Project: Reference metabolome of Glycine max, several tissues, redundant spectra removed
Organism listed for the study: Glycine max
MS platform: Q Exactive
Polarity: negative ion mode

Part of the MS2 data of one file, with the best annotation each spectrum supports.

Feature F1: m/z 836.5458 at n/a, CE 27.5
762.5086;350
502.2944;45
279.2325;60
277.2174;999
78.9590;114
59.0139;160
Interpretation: Level 3: PC 18:3_18:3 | C44H76NO8P | [M+CH3COO]-.
Annotated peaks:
762.5086 C43H73NO8P- (loss of C3H6O2)
502.2944 C25H45NO7P-
279.2325 C18H31O2-
277.2174 C18H29O2-
78.9590 O3P-
59.0139 C2H3O2-

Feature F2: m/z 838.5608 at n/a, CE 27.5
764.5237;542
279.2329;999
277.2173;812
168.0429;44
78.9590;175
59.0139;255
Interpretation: PC 18:2_18:3, C44H78NO8P, [M+CH3COO]-; phosphatidylcholine by its class-specific fragments.
Annotated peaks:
764.5237 C43H75NO8P- (loss of C3H6O2)
279.2329 C18H31O2-
277.2173 C18H29O2-
168.0429 C4H11NO4P-
78.9590 O3P-
59.0139 C2H3O2-

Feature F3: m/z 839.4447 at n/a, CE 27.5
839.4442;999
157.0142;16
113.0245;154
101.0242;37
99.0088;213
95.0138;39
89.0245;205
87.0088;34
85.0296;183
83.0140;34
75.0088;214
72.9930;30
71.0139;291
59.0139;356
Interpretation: C43H67O16-; most likely C43H68O16 as [M-H]-. No structure assigned.
Annotated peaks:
839.4442 C43H67O16- (precursor)
157.0142 C6H5O5-
113.0245 C5H5O3-
101.0242 C4H5O3-
99.0088 C4H3O3-
95.0138 C5H3O2-
89.0245 C3H5O3-
87.0088 C3H3O3-
85.0296 C4H5O2-
83.0140 C4H3O2-
75.0088 C2H3O3-
72.9930 C2HO3-
71.0139 C3H3O2-
59.0139 C2H3O2-

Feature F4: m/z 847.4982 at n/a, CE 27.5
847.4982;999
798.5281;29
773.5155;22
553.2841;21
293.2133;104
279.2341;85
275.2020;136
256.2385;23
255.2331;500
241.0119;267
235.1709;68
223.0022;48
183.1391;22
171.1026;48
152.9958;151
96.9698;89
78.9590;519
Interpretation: [M-H]- of PI 34:3;O, C43H77O14P.
Annotated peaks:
847.4982 C43H76O14P- (precursor)
275.2020 C18H27O2-
255.2331 C16H31O2-
241.0119 C6H10O8P-
235.1709 C15H23O2-
183.1391 C11H19O2-
171.1026 C9H15O3-
152.9958 C3H6O5P-
96.9698 H2O4P-
78.9590 O3P-

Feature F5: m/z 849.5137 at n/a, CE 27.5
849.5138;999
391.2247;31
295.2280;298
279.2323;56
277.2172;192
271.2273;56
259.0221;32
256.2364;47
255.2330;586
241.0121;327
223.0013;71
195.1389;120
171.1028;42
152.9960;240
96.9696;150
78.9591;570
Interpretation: [M-H]- of PI 34:2;O, C43H79O14P.
Annotated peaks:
849.5138 C43H78O14P- (precursor)
391.2247 C19H36O6P-
295.2280 C18H31O3-
279.2323 C18H31O2-
277.2172 C18H29O2-
271.2273 C16H31O3-
259.0221 C6H12O9P-
255.2330 C16H31O2-
241.0121 C6H10O8P-
223.0013 C6H8O7P-
195.1389 C12H19O2-
171.1028 C9H15O3-
152.9960 C3H6O5P-
96.9696 H2O4P-
78.9591 O3P-

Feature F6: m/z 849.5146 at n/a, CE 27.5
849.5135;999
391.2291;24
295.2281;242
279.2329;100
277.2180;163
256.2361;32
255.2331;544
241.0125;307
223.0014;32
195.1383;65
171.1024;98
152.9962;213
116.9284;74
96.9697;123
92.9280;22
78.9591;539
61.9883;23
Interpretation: [M-H]- of PI 34:2;O, C43H79O14P.
Annotated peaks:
849.5135 C43H78O14P- (precursor)
295.2281 C18H31O3-
279.2329 C18H31O2-
277.2180 C18H29O2-
255.2331 C16H31O2-
241.0125 C6H10O8P-
223.0014 C6H8O7P-
195.1383 C12H19O2-
171.1024 C9H15O3-
152.9962 C3H6O5P-
96.9697 H2O4P-
78.9591 O3P-

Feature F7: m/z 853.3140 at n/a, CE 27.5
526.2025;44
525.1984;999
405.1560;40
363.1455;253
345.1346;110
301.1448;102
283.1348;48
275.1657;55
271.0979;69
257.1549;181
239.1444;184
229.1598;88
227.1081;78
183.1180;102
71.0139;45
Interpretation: No annotation.

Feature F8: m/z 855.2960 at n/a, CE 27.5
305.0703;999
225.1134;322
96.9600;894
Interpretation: Unknown.

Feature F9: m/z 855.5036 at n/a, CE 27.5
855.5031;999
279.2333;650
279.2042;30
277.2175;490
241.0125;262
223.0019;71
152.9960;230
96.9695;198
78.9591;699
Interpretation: PI 18:2_18:3, C45H77O13P, [M-H]-; phosphatidylinositol by its class-specific fragments.
Annotated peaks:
855.5031 C45H76O13P- (precursor)
279.2333 C18H31O2-
277.2175 C18H29O2-
241.0125 C6H10O8P-
223.0019 C6H8O7P-
152.9960 C3H6O5P-
96.9695 H2O4P-
78.9591 O3P-

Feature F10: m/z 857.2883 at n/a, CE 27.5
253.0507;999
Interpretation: Not annotated.

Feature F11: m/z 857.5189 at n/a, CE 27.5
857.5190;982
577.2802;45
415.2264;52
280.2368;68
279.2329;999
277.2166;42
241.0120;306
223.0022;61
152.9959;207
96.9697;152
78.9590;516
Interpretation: Fragments are those of a phosphatidylinositol. Mass fits PI 18:2_18:2, C45H79O13P, as [M-H]-. Double-bond positions are not determined.
Annotated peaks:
857.5190 C45H78O13P- (precursor)
279.2329 C18H31O2-
277.2166 C18H29O2-
241.0120 C6H10O8P-
152.9959 C3H6O5P-
96.9697 H2O4P-
78.9590 O3P-

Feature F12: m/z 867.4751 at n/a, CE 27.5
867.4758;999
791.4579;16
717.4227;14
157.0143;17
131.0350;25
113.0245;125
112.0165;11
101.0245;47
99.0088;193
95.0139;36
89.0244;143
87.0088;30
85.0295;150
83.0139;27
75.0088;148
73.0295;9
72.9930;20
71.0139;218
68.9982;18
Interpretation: C45H71O16-; most likely C45H72O16 as [M-H]-. No structure assigned. Class: Prenol lipids.
Annotated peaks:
867.4758 C45H71O16- (precursor)
791.4579 C43H67O13- (loss of C2H4O3)
717.4227 C40H61O11- (loss of C5H10O5)
157.0143 C6H5O5-
131.0350 C5H7O4-
113.0245 C5H5O3-
101.0245 C4H5O3-
99.0088 C4H3O3-
95.0139 C5H3O2-
89.0244 C3H5O3-
87.0088 C3H3O3-
85.0295 C4H5O2-
83.0139 C4H3O2-
75.0088 C2H3O3-
73.0295 C3H5O2-
72.9930 C2HO3-
71.0139 C3H3O2-
68.9982 C3HO2-

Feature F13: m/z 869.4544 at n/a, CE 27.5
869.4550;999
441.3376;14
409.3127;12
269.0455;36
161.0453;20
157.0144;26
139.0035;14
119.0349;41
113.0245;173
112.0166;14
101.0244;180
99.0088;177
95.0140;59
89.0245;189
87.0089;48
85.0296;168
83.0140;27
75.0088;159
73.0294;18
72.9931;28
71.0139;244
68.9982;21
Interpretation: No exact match. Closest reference: Zingibroside R1, CC1(C)CCC2(C(=O)O)CCC3(C)C(=CCC4C5(C)CCC(OC6OC(C(=O)O)C(O)C(O)C6OC6OC(CO)C(O)C(O)C6O)C(C)(C)C5CCC43C)C2C1 ([M+HCOO]- 839.4435), shifted by +30.0106 (+CH2O). Formula C43H68O15, [M+HCOO]-. The scaffold is a hypothesis.
Annotated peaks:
869.4550 C44H69O17- (precursor)
157.0144 C6H5O5-
119.0349 C4H7O4-
113.0245 C5H5O3-
101.0244 C4H5O3-
99.0088 C4H3O3-
95.0140 C5H3O2-
89.0245 C3H5O3-
87.0089 C3H3O3-
85.0296 C4H5O2-
83.0140 C4H3O2-
75.0088 C2H3O3-
73.0294 C3H5O2-
71.0139 C3H3O2-
68.9982 C3HO2-

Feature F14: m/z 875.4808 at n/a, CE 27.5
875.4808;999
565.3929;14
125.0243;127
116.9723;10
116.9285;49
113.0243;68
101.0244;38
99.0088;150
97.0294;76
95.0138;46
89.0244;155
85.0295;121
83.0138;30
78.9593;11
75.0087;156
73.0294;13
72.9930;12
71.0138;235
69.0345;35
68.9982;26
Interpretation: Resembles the [M-H]- spectrum of a known compound (CC1OC(OC2C(O)C(C(=O)O)OC(OC3CCC4(C)C(CCC5(C)C4C=CC4=C6CC(C)(C)CC(O)C6(C)CCC45C)C3(C)C)C2OC2OCC(O)C(O)C2O)C(O)C(O)C1O, m/z 893.4904); the precursor differs by -H2O. That gives C47H71O15-. Suggests water lost: an anhydro form, or an in-source dehydration ion of the same compound. Treat the relationship as a lead only.
Annotated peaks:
875.4808 C47H71O15- (precursor)
125.0243 C6H5O3-
113.0243 C5H5O3-
101.0244 C4H5O3-
99.0088 C4H3O3-
97.0294 C5H5O2-
95.0138 C5H3O2-
89.0244 C3H5O3-
85.0295 C4H5O2-
83.0138 C4H3O2-
75.0087 C2H3O3-
73.0294 C3H5O2-
72.9930 C2HO3-
71.0138 C3H3O2-
69.0345 C4H5O-
68.9982 C3HO2-

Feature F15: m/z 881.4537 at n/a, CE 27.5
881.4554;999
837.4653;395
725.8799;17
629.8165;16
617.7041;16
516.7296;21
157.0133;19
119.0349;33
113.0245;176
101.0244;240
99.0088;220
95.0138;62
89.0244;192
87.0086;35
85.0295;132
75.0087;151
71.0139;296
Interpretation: C45H69O17-; most likely C45H70O17 as [M-H]-. No structure assigned.
Annotated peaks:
881.4554 C45H69O17- (precursor)
837.4653 C44H69O15- (loss of CO2)
157.0133 C6H5O5-
119.0349 C4H7O4-
113.0245 C5H5O3-
101.0244 C4H5O3-
99.0088 C4H3O3-
95.0138 C5H3O2-
89.0244 C3H5O3-
87.0086 C3H3O3-
85.0295 C4H5O2-
75.0087 C2H3O3-
71.0139 C3H3O2-

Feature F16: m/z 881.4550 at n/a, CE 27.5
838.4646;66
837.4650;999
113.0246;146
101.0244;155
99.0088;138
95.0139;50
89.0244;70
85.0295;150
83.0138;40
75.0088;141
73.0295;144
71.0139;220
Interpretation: C45H69O17-; most likely C45H70O17 as [M-H]-. No structure assigned.
Annotated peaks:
837.4650 C44H69O15- (loss of CO2)
113.0246 C5H5O3-
101.0244 C4H5O3-
99.0088 C4H3O3-
95.0139 C5H3O2-
89.0244 C3H5O3-
85.0295 C4H5O2-
83.0138 C4H3O2-
75.0088 C2H3O3-
73.0295 C3H5O2-
71.0139 C3H3O2-

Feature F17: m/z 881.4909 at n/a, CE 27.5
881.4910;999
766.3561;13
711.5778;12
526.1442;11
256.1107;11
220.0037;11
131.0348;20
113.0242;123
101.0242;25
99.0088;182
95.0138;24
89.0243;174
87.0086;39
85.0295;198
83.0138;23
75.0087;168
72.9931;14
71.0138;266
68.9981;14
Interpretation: C46H73O16-; most likely C46H74O16 as [M-H]-. No structure assigned.
Annotated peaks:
881.4910 C46H73O16- (precursor)
131.0348 C5H7O4-
113.0242 C5H5O3-
101.0242 C4H5O3-
99.0088 C4H3O3-
95.0138 C5H3O2-
89.0243 C3H5O3-
87.0086 C3H3O3-
85.0295 C4H5O2-
83.0138 C4H3O2-
75.0087 C2H3O3-
72.9931 C2HO3-
71.0138 C3H3O2-
68.9981 C3HO2-

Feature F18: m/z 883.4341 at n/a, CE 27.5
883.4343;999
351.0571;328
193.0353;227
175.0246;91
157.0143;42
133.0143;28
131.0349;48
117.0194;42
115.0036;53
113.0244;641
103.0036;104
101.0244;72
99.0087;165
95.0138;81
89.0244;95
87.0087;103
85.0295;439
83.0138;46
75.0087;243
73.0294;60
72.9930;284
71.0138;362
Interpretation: C44H67O18-; most likely C44H68O18 as [M-H]-. No structure assigned.
Annotated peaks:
883.4343 C44H67O18- (precursor)
351.0571 C12H15O12-
193.0353 C6H9O7-
175.0246 C6H7O6-
157.0143 C6H5O5-
133.0143 C4H5O5-
131.0349 C5H7O4-
117.0194 C4H5O4-
115.0036 C4H3O4-
113.0244 C5H5O3-
103.0036 C3H3O4-
101.0244 C4H5O3-
99.0087 C4H3O3-
95.0138 C5H3O2-
89.0244 C3H5O3-
87.0087 C3H3O3-
85.0295 C4H5O2-
83.0138 C4H3O2-
75.0087 C2H3O3-
73.0294 C3H5O2-
72.9930 C2HO3-
71.0138 C3H3O2-

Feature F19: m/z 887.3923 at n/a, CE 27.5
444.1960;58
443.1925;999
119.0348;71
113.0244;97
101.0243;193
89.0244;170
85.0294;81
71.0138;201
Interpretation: Ion formula C42H63O20-; adduct and structure open.
Annotated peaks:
443.1925 C21H31O10-
119.0348 C4H7O4-
113.0244 C5H5O3-
101.0243 C4H5O3-
89.0244 C3H5O3-
85.0294 C4H5O2-
71.0138 C3H3O2-

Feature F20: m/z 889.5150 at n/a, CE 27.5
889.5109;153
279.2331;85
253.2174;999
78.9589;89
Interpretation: Unassigned.

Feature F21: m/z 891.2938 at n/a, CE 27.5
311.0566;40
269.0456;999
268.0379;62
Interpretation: Unknown.

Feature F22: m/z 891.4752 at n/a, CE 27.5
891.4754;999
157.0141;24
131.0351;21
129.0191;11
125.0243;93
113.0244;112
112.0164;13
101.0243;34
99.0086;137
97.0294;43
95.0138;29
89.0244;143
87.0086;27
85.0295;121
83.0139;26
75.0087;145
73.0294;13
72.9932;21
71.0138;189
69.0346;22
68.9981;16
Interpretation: C47H71O16-; most likely C47H72O16 as [M-H]-. No structure assigned.
Annotated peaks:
891.4754 C47H71O16- (precursor)
157.0141 C6H5O5-
131.0351 C5H7O4-
129.0191 C5H5O4-
125.0243 C6H5O3-
113.0244 C5H5O3-
101.0243 C4H5O3-
99.0086 C4H3O3-
97.0294 C5H5O2-
95.0138 C5H3O2-
89.0244 C3H5O3-
87.0086 C3H3O3-
85.0295 C4H5O2-
83.0139 C4H3O2-
75.0087 C2H3O3-
73.0294 C3H5O2-
72.9932 C2HO3-
71.0138 C3H3O2-
69.0346 C4H5O-
68.9981 C3HO2-

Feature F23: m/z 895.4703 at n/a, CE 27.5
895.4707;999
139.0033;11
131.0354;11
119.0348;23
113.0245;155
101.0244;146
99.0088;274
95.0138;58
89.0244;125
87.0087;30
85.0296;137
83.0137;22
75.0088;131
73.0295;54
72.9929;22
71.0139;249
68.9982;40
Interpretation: C46H71O17-; most likely C46H72O17 as [M-H]-. No structure assigned.
Candidates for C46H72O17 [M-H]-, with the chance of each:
Momordin Ie, CC1(C)CCC2(C(=O)O)CCC3(C)C(=CCC4C5(C)CCC(OC6OC(C(=O)O)C(O)C(OC7OCC(O)C(O)C7O)C6OC6OCC(O)C(O)C6O)C(C)(C)C5CCC43C)C2C1: 8%
CC1(C)CCC2(C(=O)O)CCC3(C)C(=CCC4C5(C)CCC(OC6OC(C(=O)O)C(O)C(OC7OCC(O)C(O)C7OC7OCC(O)C(O)C7O)C6O)C(C)(C)C5CCC43C)C2C1 (in silico): 3%
something else: 89%
Annotated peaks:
895.4707 C46H71O17- (precursor)
131.0354 C5H7O4-
119.0348 C4H7O4-
113.0245 C5H5O3-
101.0244 C4H5O3-
99.0088 C4H3O3-
95.0138 C5H3O2-
89.0244 C3H5O3-
87.0087 C3H3O3-
85.0296 C4H5O2-
83.0137 C4H3O2-
75.0088 C2H3O3-
73.0295 C3H5O2-
72.9929 C2HO3-
71.0139 C3H3O2-
68.9982 C3HO2-

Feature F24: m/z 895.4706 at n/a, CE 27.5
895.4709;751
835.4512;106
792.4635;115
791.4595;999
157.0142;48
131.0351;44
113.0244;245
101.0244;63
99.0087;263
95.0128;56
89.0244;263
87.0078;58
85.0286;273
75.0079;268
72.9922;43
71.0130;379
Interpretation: Ion formula C46H71O17-; adduct and structure open.
Annotated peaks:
895.4709 C46H71O17- (precursor)
791.4595 C43H67O13- (loss of C3H4O4)
157.0142 C6H5O5-
131.0351 C5H7O4-
113.0244 C5H5O3-
101.0244 C4H5O3-
99.0087 C4H3O3-
95.0128 C5H3O2-
89.0244 C3H5O3-
87.0078 C3H3O3-
85.0286 C4H5O2-
75.0079 C2H3O3-
72.9922 C2HO3-
71.0130 C3H3O2-

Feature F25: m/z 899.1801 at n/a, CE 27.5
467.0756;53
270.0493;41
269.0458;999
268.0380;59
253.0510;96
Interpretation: No confident match or formula.
